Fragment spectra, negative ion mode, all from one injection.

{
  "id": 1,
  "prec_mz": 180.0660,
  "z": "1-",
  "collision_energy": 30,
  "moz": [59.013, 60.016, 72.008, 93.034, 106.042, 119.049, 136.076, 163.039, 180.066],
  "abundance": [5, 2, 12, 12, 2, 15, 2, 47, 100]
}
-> Level 2: Tyrosine | C9H11NO3 | [M-H]- | c1(CC(N)C(=O)O)ccc(O)cc1. (Organic acids and derivatives / Carboxylic acids and derivatives). Elutes at 564 s.
Annotated peaks: m/z 72.008 C2H2NO2-; m/z 93.034 C6H5O- (C3H5NO2 lost); m/z 119.049 C8H7O- (CH3NO2 lost); m/z 136.076 C8H10NO- (CO2 lost); m/z 163.039 C9H7O3- (NH3 lost); m/z 180.066 C9H10NO3- (precursor)

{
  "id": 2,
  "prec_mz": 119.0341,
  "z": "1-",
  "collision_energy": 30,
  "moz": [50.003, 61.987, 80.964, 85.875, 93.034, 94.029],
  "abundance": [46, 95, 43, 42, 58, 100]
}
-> Not annotated. Elutes at 596 s.

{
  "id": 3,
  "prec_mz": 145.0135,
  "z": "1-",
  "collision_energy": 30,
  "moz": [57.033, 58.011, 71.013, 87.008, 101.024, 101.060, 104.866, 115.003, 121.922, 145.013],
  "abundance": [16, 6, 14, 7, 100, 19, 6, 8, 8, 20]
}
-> Composition C5H5O5-; not identified further. Elutes at 626 s.
Annotated peaks: m/z 57.033 C3H5O- (C2O4 lost); m/z 71.013 C3H3O2- (C2H2O3 lost); m/z 87.008 C3H3O3- (C2H2O2 lost); m/z 101.024 C4H5O3- (CO2 lost); m/z 115.003 C4H3O4- (CH2O lost); m/z 145.013 C5H5O5- (precursor)

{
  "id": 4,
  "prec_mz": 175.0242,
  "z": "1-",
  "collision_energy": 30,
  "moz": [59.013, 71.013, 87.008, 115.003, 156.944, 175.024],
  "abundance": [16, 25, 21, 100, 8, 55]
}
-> Putatively Ascorbic acid (C6H8O6, [M-H]-): C1(C(O)CO)OC(=O)C(O)=C1O Could also be OCC(O)c1oc(O)c(O)c1O. Elutes at 596 s.
Annotated peaks: m/z 59.013 C2H3O2-; m/z 71.013 C3H3O2-; m/z 87.008 C3H3O3- (C3H4O3 lost); m/z 115.003 C4H3O4- (C2H4O2 lost); m/z 175.024 C6H7O6- (precursor)

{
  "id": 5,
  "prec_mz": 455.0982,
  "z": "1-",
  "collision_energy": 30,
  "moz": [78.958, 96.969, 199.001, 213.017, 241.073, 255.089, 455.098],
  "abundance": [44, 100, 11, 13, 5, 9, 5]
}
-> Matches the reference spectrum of flavin mononucleotide. Formula C17H21N4O9P, ion [M-H]-, structure Cc1cc2nc3c(=O)[nH]c(=O)nc-3n(CC(O)C(O)C(O)COP(=O)(O)O)c2cc1C. Belongs to Flavin nucleotides. Elutes at 625 s.
Annotated peaks: m/z 78.958 O3P- metaphosphate; m/z 96.969 H2O4P- dihydrogen phosphate; m/z 255.089 C11H16N2O3P-; m/z 455.098 C17H20N4O9P- (precursor)

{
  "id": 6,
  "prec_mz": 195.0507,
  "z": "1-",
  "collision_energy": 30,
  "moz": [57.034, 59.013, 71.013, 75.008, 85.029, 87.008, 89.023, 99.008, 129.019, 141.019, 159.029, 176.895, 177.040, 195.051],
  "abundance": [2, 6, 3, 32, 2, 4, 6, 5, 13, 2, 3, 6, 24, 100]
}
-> [M-H]- of C6H12O7. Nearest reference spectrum Gluconic acid, C(O)(C(=O)O)C(O)C(O)C(O)CO; the fit is partial, so an isomer is as likely. Elutes at 597 s.
Annotated peaks: m/z 57.034 C3H5O-; m/z 59.013 C2H3O2-; m/z 71.013 C3H3O2-; m/z 75.008 C2H3O3-; m/z 85.029 C4H5O2-; m/z 87.008 C3H3O3-; m/z 89.023 C3H5O3-; m/z 99.008 C4H3O3- (C2H8O4 lost); m/z 129.019 C5H5O4- (CH6O3 lost); m/z 141.019 C6H5O4- (3 H2O lost); m/z 159.029 C6H7O5- (2 H2O lost); m/z 177.040 C6H9O6- (H2O lost); m/z 195.051 C6H11O7- (precursor)

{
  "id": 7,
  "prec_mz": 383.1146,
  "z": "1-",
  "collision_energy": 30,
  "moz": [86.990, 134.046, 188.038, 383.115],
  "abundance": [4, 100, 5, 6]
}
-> [M-H]- of S-adenosylhomocysteine (C14H20N6O5S); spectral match. Nc1ncnc2c1ncn2C1OC(CSCCC(N)C(=O)O)C(O)C1O. Elutes at 614 s.
Annotated peaks: m/z 86.990 C3H3OS-; m/z 134.046 C5H4N5- deprotonated adenine; m/z 188.038 C7H10NO3S-; m/z 383.115 C14H19N6O5S- (precursor)

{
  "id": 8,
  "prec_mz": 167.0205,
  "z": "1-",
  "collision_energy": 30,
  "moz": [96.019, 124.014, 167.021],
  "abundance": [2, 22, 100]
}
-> Best structure, with high confidence: Uric acid, O=c1[nH]c(=O)c2[nH]c(O)nc2[nH]1 (C5H4N4O3, [M-H]-). Likely class: Imidazopyrimidines. Elutes at 577 s.
Chance of each structure for C5H4N4O3 [M-H]-: Uric acid, O=c1[nH]c(=O)c2[nH]c(O)nc2[nH]1 96%; none of these 4%
Annotated peaks: m/z 96.019 C3H2N3O- (C2HNO2 lost); m/z 124.014 C4H2N3O2- (HNCO lost); m/z 167.021 C5H3N4O3- (precursor)

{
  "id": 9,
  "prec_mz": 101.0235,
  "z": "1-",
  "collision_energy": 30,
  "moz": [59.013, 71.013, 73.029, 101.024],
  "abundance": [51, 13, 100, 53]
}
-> Composition C4H5O3-; not identified further. Elutes at 623 s.
Annotated peaks: m/z 59.013 C2H3O2- (C2H2O lost); m/z 71.013 C3H3O2- (CH2O lost); m/z 73.029 C3H5O2- (CO lost); m/z 101.024 C4H5O3- (precursor)

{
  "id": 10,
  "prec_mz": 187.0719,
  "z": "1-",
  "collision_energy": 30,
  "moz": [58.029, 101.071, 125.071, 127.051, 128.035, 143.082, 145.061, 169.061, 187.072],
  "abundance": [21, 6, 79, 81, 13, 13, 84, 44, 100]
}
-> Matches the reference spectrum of Aceglutamide. Formula C7H12N2O4, ion [M-H]-, structure CC(O)=NC(CCC(=N)O)C(=O)O. Elutes at 568 s.
Annotated peaks: m/z 58.029 C2H4NO-; m/z 101.071 C4H9N2O- (C3H2O3 lost); m/z 125.071 C6H9N2O- (CH2O3 lost); m/z 127.051 C5H7N2O2- (C2H4O2 lost); m/z 128.035 C5H6NO3- (C2H5NO lost); m/z 143.082 C6H11N2O2- (CO2 lost); m/z 145.061 C5H9N2O3- (C2H2O lost); m/z 169.061 C7H9N2O3- (H2O lost); m/z 187.072 C7H11N2O4- (precursor)

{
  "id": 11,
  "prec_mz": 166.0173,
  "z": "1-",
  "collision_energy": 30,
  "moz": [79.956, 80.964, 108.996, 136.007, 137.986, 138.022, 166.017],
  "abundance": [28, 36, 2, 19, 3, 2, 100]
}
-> Composition C4H8NO4S-; not identified further. Elutes at 612 s.
Annotated peaks: m/z 80.964 HO3S- (C4H7NO lost); m/z 108.996 C2H5O3S- (C2H3NO lost); m/z 136.007 C3H6NO3S- (CH2O lost); m/z 137.986 C2H4NO4S- (C2H4 lost); m/z 138.022 C3H8NO3S- (CO lost); m/z 166.017 C4H8NO4S- (precursor)

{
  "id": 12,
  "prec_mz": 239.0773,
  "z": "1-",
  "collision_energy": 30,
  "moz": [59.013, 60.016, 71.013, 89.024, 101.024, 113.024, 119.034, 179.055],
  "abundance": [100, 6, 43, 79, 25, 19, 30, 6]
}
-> Composition C8H15O8-; not identified further. Elutes at 568 s.
Annotated peaks: m/z 59.013 C2H3O2-; m/z 71.013 C3H3O2-; m/z 89.024 C3H5O3-; m/z 101.024 C4H5O3-; m/z 113.024 C5H5O3-; m/z 119.034 C4H7O4-; m/z 179.055 C6H11O6- (C2H4O2 lost)

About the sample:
Sample origin: Mus musculus
MS platform: Thermo Q Exactive HF-X Orbitrap
Sample: treatment: fed (control); method: HILIC negative mode; extract: acetonitrile/methanol/water 4/4/2; genotype: wild type; material: Liver; chromatography: HILIC; Merck ZIC-HILIC (2.1x100 mm, 3.5 μm)
Data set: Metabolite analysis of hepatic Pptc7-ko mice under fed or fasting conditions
